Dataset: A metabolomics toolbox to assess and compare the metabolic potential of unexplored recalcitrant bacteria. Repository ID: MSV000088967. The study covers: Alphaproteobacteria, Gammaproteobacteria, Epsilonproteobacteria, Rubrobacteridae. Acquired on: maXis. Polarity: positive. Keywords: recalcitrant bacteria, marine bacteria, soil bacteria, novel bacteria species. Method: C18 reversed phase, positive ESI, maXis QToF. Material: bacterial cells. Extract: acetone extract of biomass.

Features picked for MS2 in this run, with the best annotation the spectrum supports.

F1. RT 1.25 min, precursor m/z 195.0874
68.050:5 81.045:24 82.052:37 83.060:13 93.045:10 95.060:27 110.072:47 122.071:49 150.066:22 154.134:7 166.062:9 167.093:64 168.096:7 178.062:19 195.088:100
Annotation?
The ion is C8H11N4O2+. Class: Carboxylic acids and derivatives. Estimated probability 1.00.
Peak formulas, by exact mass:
68.050 C4H6N+
81.045 C4H5N2+
83.060 C4H7N2+
93.045 C5H5N2+
95.060 C5H7N2+
110.072 C5H8N3+ (loss of C3H3NO2)
122.071 C6H8N3+ (loss of C2H3NO2)
150.066 C7H8N3O+ (loss of CH3NO)
166.062 C7H8N3O2+ (loss of CH3N)
167.093 C7H11N4O+ (loss of CO)
178.062 C8H8N3O2+ (loss of NH3)
195.088 C8H11N4O2+ precursor

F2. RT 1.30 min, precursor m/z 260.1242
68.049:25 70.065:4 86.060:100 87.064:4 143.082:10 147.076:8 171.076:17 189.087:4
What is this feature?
Likely formula C10H17N3O5 ([M+H]+, ion C10H18N3O5+). Estimated probability 1.00.
Peak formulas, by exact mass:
68.049 C4H6N+
86.060 C4H8NO+
143.082 C6H11N2O2+
147.076 C5H11N2O3+
171.076 C7H11N2O3+ (loss of C3H7NO2)
Ranked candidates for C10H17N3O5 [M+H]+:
CC(NC(=O)CNC(=O)C1CC(O)CN1)C(=O)O (in silico), p=22%
none of these, p=78%

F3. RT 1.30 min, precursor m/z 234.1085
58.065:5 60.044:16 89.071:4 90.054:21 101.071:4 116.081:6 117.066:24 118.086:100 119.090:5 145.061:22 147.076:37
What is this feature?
Likely formula C8H15N3O5 ([M+H]+, ion C8H16N3O5+). Estimated probability 0.99.
Peak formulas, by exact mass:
58.065 C3H8N+
60.044 C2H6NO+
89.071 C3H9N2O+
90.054 C3H8NO2+
101.071 C4H9N2O+
116.081 C4H10N3O+
117.066 C4H9N2O2+
118.086 C5H12NO2+
145.061 C5H9N2O3+ (loss of C3H7NO2)
147.076 C5H11N2O3+ (loss of C3H5NO2)
Ranked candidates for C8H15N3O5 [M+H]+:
Ser-Gly-Ala, CC(NC(=O)CNC(=O)C(N)CO)C(=O)O, p=43%
Gly-Ser-Ala, CC(NC(=O)C(CO)NC(=O)CN)C(=O)O, p=4%
none of these, p=53%
